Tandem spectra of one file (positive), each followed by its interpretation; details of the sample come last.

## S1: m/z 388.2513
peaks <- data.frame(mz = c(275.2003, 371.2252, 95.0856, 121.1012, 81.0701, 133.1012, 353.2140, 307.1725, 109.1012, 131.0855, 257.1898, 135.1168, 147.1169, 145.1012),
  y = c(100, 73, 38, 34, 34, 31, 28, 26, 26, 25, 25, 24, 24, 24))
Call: Best ion formula, uncertain: C20H38NO4S+. Elutes at 285 s.
Peak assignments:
  81.0701: C6H9+
  95.0856: C7H11+
  109.1012: C8H13+
  121.1012: C9H13+
  131.0855: C10H11+
  133.1012: C10H13+
  135.1168: C10H15+
  145.1012: C11H13+
  147.1169: C11H15+
  257.1898: C18H25O+
  275.2003: C18H27O2+
  307.1725: C18H27O2S+
  353.2140: C20H33O3S+
  371.2252: C20H35O4S+

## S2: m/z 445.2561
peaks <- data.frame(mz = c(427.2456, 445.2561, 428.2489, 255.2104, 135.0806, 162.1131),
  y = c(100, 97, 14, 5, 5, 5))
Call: Ion C24H38NaO6+, likely [M+Na]+ of C24H38O6; structure open. Elutes at 288 s.
Peak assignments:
  135.0806: C9H11O+
  255.2104: C19H27+
  427.2456: C24H36NaO5+
  445.2561: C24H38NaO6+ (precursor)

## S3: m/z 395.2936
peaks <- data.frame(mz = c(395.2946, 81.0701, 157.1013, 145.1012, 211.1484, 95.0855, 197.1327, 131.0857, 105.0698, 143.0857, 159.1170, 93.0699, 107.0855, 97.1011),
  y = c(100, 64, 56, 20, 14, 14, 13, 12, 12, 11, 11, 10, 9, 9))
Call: Composition C27H39O2+; not identified further. Likely class: Steroids and steroid derivatives. Elutes at 294 s.
Peak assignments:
  81.0701: C6H9+
  93.0699: C7H9+
  95.0855: C7H11+
  97.1011: C7H13+
  105.0698: C8H9+
  107.0855: C8H11+
  131.0857: C10H11+
  143.0857: C11H11+
  145.1012: C11H13+
  157.1013: C12H13+
  159.1170: C12H15+
  197.1327: C15H17+
  211.1484: C16H19+
  395.2946: C27H39O2+ (precursor)

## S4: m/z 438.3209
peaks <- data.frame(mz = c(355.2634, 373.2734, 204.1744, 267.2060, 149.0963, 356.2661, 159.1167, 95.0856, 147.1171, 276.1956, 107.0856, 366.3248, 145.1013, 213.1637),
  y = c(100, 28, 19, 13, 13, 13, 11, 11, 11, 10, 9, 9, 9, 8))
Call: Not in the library, but it fragments like Muricholic acid (CC(CCC(=O)O)C1CCC2C3C(O)C(O)C4CC(O)CCC4(C)C3CCC12C) offset by +29.0265 = +CH3N. So [M+H]+ of C25H43NO5. The link is tentative. Elutes at 297 s.
Peak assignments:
  95.0856: C7H11+
  107.0856: C8H11+
  145.1013: C11H13+
  147.1171: C11H15+
  159.1167: C12H15+
  204.1744: C14H22N+
  213.1637: C16H21+
  276.1956: C17H26NO2+
  355.2634: C24H35O2+
  373.2734: C24H37O3+

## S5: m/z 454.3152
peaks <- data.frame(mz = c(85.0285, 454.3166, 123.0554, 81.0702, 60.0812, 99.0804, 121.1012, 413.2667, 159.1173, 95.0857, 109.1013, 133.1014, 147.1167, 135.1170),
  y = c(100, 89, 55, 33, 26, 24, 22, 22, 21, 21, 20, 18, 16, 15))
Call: Fragments are those of a acylcarnitine. Mass fits CAR 18:3;O2, C25H43NO6, as [M+H]+. Elutes at 298 s.
Peak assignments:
  60.0812: C3H10N+
  81.0702: C6H9+
  85.0285: C4H5O2+
  95.0857: C7H11+
  99.0804: C6H11O+
  109.1013: C8H13+
  121.1012: C9H13+
  133.1014: C10H13+
  135.1170: C10H15+
  147.1167: C11H15+
  159.1173: C12H15+
  454.3166: C25H44NO6+ (precursor)

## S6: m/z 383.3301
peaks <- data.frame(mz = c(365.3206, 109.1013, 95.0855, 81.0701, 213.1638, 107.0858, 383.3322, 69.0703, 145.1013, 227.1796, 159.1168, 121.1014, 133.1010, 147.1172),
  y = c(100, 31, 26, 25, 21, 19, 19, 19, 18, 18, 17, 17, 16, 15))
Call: Composition C27H43O+; not identified further. Likely class: Steroids and steroid derivatives. Elutes at 298 s.
Peak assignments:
  69.0703: C5H9+
  81.0701: C6H9+
  95.0855: C7H11+
  107.0858: C8H11+
  109.1013: C8H13+
  121.1014: C9H13+
  133.1010: C10H13+
  145.1013: C11H13+
  147.1172: C11H15+
  159.1168: C12H15+
  213.1638: C16H21+
  227.1796: C17H23+
  365.3206: C27H41+
  383.3322: C27H43O+ (precursor)

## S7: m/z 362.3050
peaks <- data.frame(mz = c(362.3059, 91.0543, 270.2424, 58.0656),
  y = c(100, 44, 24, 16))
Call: Composition C23H40NO2+; not identified further. Elutes at 299 s.
Peak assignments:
  58.0656: C3H8N+
  91.0543: C7H7+
  270.2424: C16H32NO2+
  362.3059: C23H40NO2+ (precursor)

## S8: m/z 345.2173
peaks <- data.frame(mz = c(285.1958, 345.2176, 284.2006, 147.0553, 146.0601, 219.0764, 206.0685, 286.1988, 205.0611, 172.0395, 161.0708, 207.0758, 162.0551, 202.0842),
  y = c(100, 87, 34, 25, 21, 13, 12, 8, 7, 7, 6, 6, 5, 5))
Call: Ion C20H29N2O3+, likely [M+H]+ of C20H28N2O3; structure open. Elutes at 304 s.
Peak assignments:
  146.0601: C9H8NO+
  147.0553: C8H7N2O+
  161.0708: C9H9N2O+
  162.0551: C9H8NO2+
  172.0395: C10H6NO2+
  205.0611: C10H9N2O3+
  206.0685: C10H10N2O3+•
  207.0758: C10H11N2O3+
  219.0764: C11H11N2O3+
  284.2006: C19H26NO+
  285.1958: C18H25N2O+
  345.2176: C20H29N2O3+ (precursor)

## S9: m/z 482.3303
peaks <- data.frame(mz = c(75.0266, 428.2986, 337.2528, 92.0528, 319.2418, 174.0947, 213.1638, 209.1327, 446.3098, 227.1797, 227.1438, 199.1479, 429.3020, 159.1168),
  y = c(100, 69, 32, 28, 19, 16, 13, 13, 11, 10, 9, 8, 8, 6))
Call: Ion C27H48NO4S+, likely [M+H]+ of C27H47NO4S; structure open. Likely class: Steroids and steroid derivatives. Elutes at 307 s.
Possible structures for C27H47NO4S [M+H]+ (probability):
  0.45 CSCCNC(=O)CCC(C)C1CCC2C3C(O)CC4CC(O)CCC4(C)C3CC(O)C12C
  0.14 CSCCNC(=O)CCC(C)C1CCC2C3C(O)C(O)C4CC(O)CCC4(C)C3CCC12C
  0.03 CSCCNC(=O)CCC(C)C1C(O)CC2C3C(O)CC4CC(O)CCC4(C)C3CCC21C (in silico)
  0.38 none of these
Peak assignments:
  75.0266: C3H7S+
  92.0528: C3H10NS+
  159.1168: C12H15+
  174.0947: C8H16NOS+
  199.1479: C15H19+
  209.1327: C16H17+
  213.1638: C16H21+
  227.1438: C16H19O+
  227.1797: C17H23+
  319.2418: C24H31+
  337.2528: C24H33O+
  428.2986: C27H42NOS+
  446.3098: C27H44NO2S+

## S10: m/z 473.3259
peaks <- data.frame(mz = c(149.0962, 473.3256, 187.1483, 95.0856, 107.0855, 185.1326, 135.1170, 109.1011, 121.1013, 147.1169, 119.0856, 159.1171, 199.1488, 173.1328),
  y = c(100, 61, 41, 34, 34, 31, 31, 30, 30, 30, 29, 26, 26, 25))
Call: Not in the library, but it fragments like Platanic acid (CC(=O)C1CCC2(C(=O)O)CCC3(C)C(CCC4C5(C)CCC(O)C(C)(C)C5CCC43C)C12) offset by +13.9793 = +O -H2. Formula C29H44O5, [M+H]+. The formula is firmer than the structure. Elutes at 309 s.
Peak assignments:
  95.0856: C7H11+
  107.0855: C8H11+
  109.1011: C8H13+
  119.0856: C9H11+
  121.1013: C9H13+
  135.1170: C10H15+
  147.1169: C11H15+
  149.0962: C10H13O+
  159.1171: C12H15+
  173.1328: C13H17+
  185.1326: C14H17+
  187.1483: C14H19+
  473.3256: C29H45O5+ (precursor)

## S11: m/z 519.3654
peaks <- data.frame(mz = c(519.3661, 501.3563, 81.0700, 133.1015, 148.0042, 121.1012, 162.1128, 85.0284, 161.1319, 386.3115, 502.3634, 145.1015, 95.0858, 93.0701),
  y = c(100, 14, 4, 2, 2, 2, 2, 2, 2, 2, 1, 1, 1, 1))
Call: Composition C29H52NaO6+; not identified further. Elutes at 310 s.
Peak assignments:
  81.0700: C6H9+
  85.0284: C4H5O2+
  93.0701: C7H9+
  95.0858: C7H11+
  121.1012: C9H13+
  133.1015: C10H13+
  145.1015: C11H13+
  161.1319: C12H17+
  501.3563: C29H50NaO5+
  502.3634: C29H51NaO5+•
  519.3661: C29H52NaO6+ (precursor)

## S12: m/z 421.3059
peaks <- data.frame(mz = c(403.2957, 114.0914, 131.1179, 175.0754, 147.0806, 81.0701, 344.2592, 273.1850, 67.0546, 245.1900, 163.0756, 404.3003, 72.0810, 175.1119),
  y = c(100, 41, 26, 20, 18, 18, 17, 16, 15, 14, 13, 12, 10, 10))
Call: Ion C24H41N2O4+, likely [M+H]+ of C24H40N2O4; structure open. Elutes at 315 s.
Peak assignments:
  67.0546: C5H7+
  72.0810: C4H10N+
  81.0701: C6H9+
  114.0914: C6H12NO+
  131.1179: C6H15N2O+
  147.0806: C10H11O+
  163.0756: C10H11O2+
  175.0754: C11H11O2+
  175.1119: C12H15O+
  245.1900: C17H25O+
  273.1850: C18H25O2+
  344.2592: C22H34NO2+
  403.2957: C24H39N2O3+

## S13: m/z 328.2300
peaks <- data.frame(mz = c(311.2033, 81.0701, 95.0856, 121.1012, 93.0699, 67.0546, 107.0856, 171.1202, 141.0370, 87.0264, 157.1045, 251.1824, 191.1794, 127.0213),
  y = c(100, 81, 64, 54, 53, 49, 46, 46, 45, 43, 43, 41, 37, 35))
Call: Composition C18H34NO2S+; not identified further. Elutes at 320 s.
Peak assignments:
  67.0546: C5H7+
  81.0701: C6H9+
  87.0264: C4H7S+
  93.0699: C7H9+
  95.0856: C7H11+
  107.0856: C8H11+
  121.1012: C9H13+
  127.0213: C6H7OS+
  141.0370: C7H9OS+
  157.1045: C9H17S+
  171.1202: C10H19S+
  191.1794: C14H23+
  251.1824: C16H27S+
  311.2033: C18H31O2S+

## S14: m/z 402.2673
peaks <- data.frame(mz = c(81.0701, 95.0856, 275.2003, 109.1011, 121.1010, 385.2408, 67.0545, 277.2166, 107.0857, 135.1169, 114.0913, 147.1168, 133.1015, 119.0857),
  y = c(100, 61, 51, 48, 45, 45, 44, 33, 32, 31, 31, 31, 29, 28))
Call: Best ion formula, uncertain: C21H40NO4S+. Elutes at 320 s.
Peak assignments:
  67.0545: C5H7+
  81.0701: C6H9+
  95.0856: C7H11+
  107.0857: C8H11+
  109.1011: C8H13+
  119.0857: C9H11+
  121.1010: C9H13+
  133.1015: C10H13+
  135.1169: C10H15+
  147.1168: C11H15+
  275.2003: C18H27O2+
  277.2166: C18H29O2+
  385.2408: C21H37O4S+

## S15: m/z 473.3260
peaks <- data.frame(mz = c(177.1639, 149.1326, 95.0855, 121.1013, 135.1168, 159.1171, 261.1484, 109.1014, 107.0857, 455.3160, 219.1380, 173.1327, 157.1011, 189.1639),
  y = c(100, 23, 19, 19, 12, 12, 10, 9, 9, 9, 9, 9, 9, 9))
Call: Composition C29H45O5+; not identified further. Elutes at 340 s.
Peak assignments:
  95.0855: C7H11+
  107.0857: C8H11+
  109.1014: C8H13+
  121.1013: C9H13+
  135.1168: C10H15+
  149.1326: C11H17+
  157.1011: C12H13+
  159.1171: C12H15+
  173.1327: C13H17+
  177.1639: C13H21+
  189.1639: C14H21+
  219.1380: C14H19O2+
  261.1484: C16H21O3+
  455.3160: C29H43O4+

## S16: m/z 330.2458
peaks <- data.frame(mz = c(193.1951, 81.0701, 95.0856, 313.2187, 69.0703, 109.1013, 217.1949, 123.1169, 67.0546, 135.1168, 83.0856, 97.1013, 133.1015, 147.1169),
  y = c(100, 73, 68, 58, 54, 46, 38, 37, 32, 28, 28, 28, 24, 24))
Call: Formula C18H35NO2S ([M+H]+), rings plus double bonds: 2. No structure assigned. Elutes at 341 s.
Peak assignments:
  67.0546: C5H7+
  69.0703: C5H9+
  81.0701: C6H9+
  83.0856: C6H11+
  95.0856: C7H11+
  97.1013: C7H13+
  109.1013: C8H13+
  123.1169: C9H15+
  133.1015: C10H13+
  135.1168: C10H15+
  147.1169: C11H15+
  193.1951: C14H25+
  217.1949: C16H25+
  313.2187: C18H33O2S+

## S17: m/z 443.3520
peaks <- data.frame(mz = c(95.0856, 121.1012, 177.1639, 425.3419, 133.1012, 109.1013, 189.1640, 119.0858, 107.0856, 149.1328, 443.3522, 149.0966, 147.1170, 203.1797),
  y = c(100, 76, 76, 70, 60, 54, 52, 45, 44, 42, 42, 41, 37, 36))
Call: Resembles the [M+H]+ spectrum of Soyaspongenol C (CC1(C)C=CC2(C)CCC3(C)C(=CCC4C5(C)CCC(O)C(C)(CO)C5CCC43C)C2C1, m/z 441.3727); the precursor differs by +O -CH2. Formula C29H46O3, [M+H]+. The link is tentative. Elutes at 342 s.
Peak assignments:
  95.0856: C7H11+
  107.0856: C8H11+
  109.1013: C8H13+
  119.0858: C9H11+
  121.1012: C9H13+
  133.1012: C10H13+
  147.1170: C11H15+
  149.0966: C10H13O+
  149.1328: C11H17+
  177.1639: C13H21+
  189.1640: C14H21+
  203.1797: C15H23+
  425.3419: C29H45O2+
  443.3522: C29H47O3+ (precursor)

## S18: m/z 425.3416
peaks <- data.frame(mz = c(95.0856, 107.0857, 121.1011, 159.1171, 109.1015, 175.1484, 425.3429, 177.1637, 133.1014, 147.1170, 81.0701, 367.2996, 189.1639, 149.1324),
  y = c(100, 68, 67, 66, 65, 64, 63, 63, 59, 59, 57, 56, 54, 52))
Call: Composition C29H45O2+; not identified further. Elutes at 342 s.
Peak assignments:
  81.0701: C6H9+
  95.0856: C7H11+
  107.0857: C8H11+
  109.1015: C8H13+
  121.1011: C9H13+
  133.1014: C10H13+
  147.1170: C11H15+
  149.1324: C11H17+
  159.1171: C12H15+
  175.1484: C13H19+
  177.1637: C13H21+
  189.1639: C14H21+
  367.2996: C26H39O+
  425.3429: C29H45O2+ (precursor)

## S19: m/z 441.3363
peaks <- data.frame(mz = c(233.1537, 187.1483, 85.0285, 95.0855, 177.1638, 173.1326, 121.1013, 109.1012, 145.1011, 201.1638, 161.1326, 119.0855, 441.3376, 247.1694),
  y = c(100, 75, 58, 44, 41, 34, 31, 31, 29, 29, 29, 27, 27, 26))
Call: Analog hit: Obeticholic acid | CCC1C(O)C2C3CCC(C(C)CCC(=O)O)C3(C)CCC2C2(C)CCC(O)CC12 | [M+H-2H2O]+ | delta +56.0262 | +C3H4O. Ion formula C29H45O3+. Treat the relationship as a lead only. Elutes at 344 s.
Peak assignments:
  95.0855: C7H11+
  109.1012: C8H13+
  119.0855: C9H11+
  121.1013: C9H13+
  145.1011: C11H13+
  161.1326: C12H17+
  173.1326: C13H17+
  177.1638: C13H21+
  187.1483: C14H19+
  201.1638: C15H21+
  233.1537: C15H21O2+
  247.1694: C16H23O2+
  441.3376: C29H45O3+ (precursor)

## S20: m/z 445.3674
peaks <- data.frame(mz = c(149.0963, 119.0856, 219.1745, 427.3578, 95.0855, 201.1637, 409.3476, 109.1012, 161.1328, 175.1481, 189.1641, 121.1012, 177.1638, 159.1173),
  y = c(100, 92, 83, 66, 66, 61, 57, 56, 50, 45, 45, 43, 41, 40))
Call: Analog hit: Panaxadiol | CC1(C)CCCC(C)(C2CCC3(C)C2C(O)CC2C4(C)CCC(O)C(C)(C)C4CCC23C)O1 | [M+H-H2O]+ | delta +1.9793 | +O -CH2. Ion formula C29H49O3+. The scaffold is a hypothesis. Elutes at 350 s.
Peak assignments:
  95.0855: C7H11+
  109.1012: C8H13+
  119.0856: C9H11+
  121.1012: C9H13+
  149.0963: C10H13O+
  159.1173: C12H15+
  161.1328: C12H17+
  175.1481: C13H19+
  177.1638: C13H21+
  189.1641: C14H21+
  201.1637: C15H21+
  219.1745: C15H23O+
  409.3476: C29H45O+
  427.3578: C29H47O2+

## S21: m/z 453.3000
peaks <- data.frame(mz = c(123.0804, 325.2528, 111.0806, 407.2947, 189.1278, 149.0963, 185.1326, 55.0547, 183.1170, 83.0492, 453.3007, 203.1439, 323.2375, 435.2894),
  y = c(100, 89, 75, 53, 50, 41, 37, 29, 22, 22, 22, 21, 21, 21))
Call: Ion C29H41O4+, likely [M+H]+ of C29H40O4; structure open. Elutes at 364 s.
Peak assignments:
  55.0547: C4H7+
  83.0492: C5H7O+
  111.0806: C7H11O+
  123.0804: C8H11O+
  149.0963: C10H13O+
  183.1170: C14H15+
  185.1326: C14H17+
  189.1278: C13H17O+
  203.1439: C14H19O+
  323.2375: C23H31O+
  325.2528: C23H33O+
  407.2947: C28H39O2+
  435.2894: C29H39O3+
  453.3007: C29H41O4+ (precursor)

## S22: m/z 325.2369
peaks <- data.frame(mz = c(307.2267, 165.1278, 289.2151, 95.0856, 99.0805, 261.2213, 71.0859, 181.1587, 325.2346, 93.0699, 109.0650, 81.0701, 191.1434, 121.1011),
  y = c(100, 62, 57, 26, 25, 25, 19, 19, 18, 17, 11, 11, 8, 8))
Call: Ion C19H33O4+, likely [M+H]+ of C19H32O4; structure open. Elutes at 366 s.
Peak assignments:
  71.0859: C5H11+
  81.0701: C6H9+
  93.0699: C7H9+
  95.0856: C7H11+
  99.0805: C6H11O+
  109.0650: C7H9O+
  121.1011: C9H13+
  165.1278: C11H17O+
  181.1587: C12H21O+
  191.1434: C13H19O+
  261.2213: C18H29O+
  289.2151: C19H29O2+
  307.2267: C19H31O3+
  325.2346: C19H33O4+ (precursor)

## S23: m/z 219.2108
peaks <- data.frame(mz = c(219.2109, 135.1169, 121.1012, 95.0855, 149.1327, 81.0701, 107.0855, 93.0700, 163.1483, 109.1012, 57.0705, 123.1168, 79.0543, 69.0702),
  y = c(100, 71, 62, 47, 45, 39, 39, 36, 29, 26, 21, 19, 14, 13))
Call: Composition C16H27+; not identified further. Elutes at 372 s.
Peak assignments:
  57.0705: C4H9+
  69.0702: C5H9+
  79.0543: C6H7+
  81.0701: C6H9+
  93.0700: C7H9+
  95.0855: C7H11+
  107.0855: C8H11+
  109.1012: C8H13+
  121.1012: C9H13+
  123.1168: C9H15+
  135.1169: C10H15+
  149.1327: C11H17+
  163.1483: C12H19+
  219.2109: C16H27+ (precursor)

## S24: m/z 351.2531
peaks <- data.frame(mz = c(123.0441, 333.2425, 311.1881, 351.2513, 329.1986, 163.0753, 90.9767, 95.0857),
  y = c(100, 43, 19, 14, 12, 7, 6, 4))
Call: The ion is best explained as C21H35O4+. Elutes at 374 s.
Peak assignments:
  95.0857: C7H11+
  123.0441: C7H7O2+
  163.0753: C10H11O2+
  333.2425: C21H33O3+
  351.2513: C21H35O4+ (precursor)

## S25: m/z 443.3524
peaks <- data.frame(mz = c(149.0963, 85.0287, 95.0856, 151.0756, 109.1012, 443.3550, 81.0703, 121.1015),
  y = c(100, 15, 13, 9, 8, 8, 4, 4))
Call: Composition C29H47O3+; not identified further. Elutes at 374 s.
Peak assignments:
  81.0703: C6H9+
  85.0287: C4H5O2+
  95.0856: C7H11+
  109.1012: C8H13+
  121.1015: C9H13+
  149.0963: C10H13O+
  151.0756: C9H11O2+
  443.3550: C29H47O3+ (precursor)

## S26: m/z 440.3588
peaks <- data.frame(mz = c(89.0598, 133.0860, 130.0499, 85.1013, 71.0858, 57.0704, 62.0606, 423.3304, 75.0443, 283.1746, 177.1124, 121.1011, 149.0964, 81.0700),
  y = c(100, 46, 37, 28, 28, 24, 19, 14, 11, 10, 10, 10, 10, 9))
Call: Composition C22H50NO7+; not identified further. Likely class: Organooxygen compounds. Elutes at 379 s.
Peak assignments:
  57.0704: C4H9+
  71.0858: C5H11+
  75.0443: C3H7O2+
  81.0700: C6H9+
  85.1013: C6H13+
  89.0598: C4H9O2+
  121.1011: C9H13+
  133.0860: C6H13O3+
  149.0964: C10H13O+
  177.1124: C8H17O4+
  283.1746: C12H27O7+
  423.3304: C22H47O7+

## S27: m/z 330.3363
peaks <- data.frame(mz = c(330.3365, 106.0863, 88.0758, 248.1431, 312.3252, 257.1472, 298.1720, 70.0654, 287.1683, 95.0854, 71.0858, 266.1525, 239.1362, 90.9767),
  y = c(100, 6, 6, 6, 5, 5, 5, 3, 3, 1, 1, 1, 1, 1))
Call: Composition C20H44NO2+; not identified further. Elutes at 379 s.
Peak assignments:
  70.0654: C4H8N+
  71.0858: C5H11+
  88.0758: C4H10NO+
  95.0854: C7H11+
  106.0863: C4H12NO2+
  312.3252: C20H42NO+
  330.3365: C20H44NO2+ (precursor)

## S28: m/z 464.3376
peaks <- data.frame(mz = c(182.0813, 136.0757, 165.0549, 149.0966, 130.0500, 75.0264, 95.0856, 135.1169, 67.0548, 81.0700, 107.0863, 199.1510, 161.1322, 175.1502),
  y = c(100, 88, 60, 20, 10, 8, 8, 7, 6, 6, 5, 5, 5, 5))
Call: Composition C27H46NO5+; not identified further. Likely class: Carboxylic acids and derivatives. Elutes at 383 s.
Peak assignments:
  67.0548: C5H7+
  81.0700: C6H9+
  95.0856: C7H11+
  107.0863: C8H11+
  130.0500: C5H8NO3+
  135.1169: C10H15+
  136.0757: C8H10NO+
  149.0966: C10H13O+
  161.1322: C12H17+
  165.0549: C9H9O3+
  182.0813: C9H12NO3+

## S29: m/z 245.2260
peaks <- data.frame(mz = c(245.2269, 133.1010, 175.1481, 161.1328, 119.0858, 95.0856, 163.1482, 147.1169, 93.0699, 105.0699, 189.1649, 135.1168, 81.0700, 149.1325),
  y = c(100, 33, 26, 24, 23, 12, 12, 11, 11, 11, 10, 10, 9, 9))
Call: Composition C18H29+; not identified further. Elutes at 392 s.
Peak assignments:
  81.0700: C6H9+
  93.0699: C7H9+
  95.0856: C7H11+
  105.0699: C8H9+
  119.0858: C9H11+
  133.1010: C10H13+
  135.1168: C10H15+
  147.1169: C11H15+
  149.1325: C11H17+
  161.1328: C12H17+
  163.1482: C12H19+
  175.1481: C13H19+
  189.1649: C14H21+
  245.2269: C18H29+ (precursor)

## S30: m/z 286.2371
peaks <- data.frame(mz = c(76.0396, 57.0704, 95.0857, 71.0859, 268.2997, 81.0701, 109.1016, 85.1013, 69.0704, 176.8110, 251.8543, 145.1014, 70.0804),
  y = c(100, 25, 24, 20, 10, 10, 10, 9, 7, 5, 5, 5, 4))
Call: Neutral formula C16H31NO3 ([M+H]+); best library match Gly-C14:0, SMILES CCCCCCCCCCCCCC(=O)NCC(=O)O. Branching and double-bond position are not determined by this spectrum. Belongs to Carboxylic acids and derivatives. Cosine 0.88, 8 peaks. Elutes at 393 s.
Peak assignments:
  57.0704: C4H9+
  69.0704: C5H9+
  71.0859: C5H11+
  76.0396: C2H6NO2+
  81.0701: C6H9+
  85.1013: C6H13+
  95.0857: C7H11+
  109.1016: C8H13+
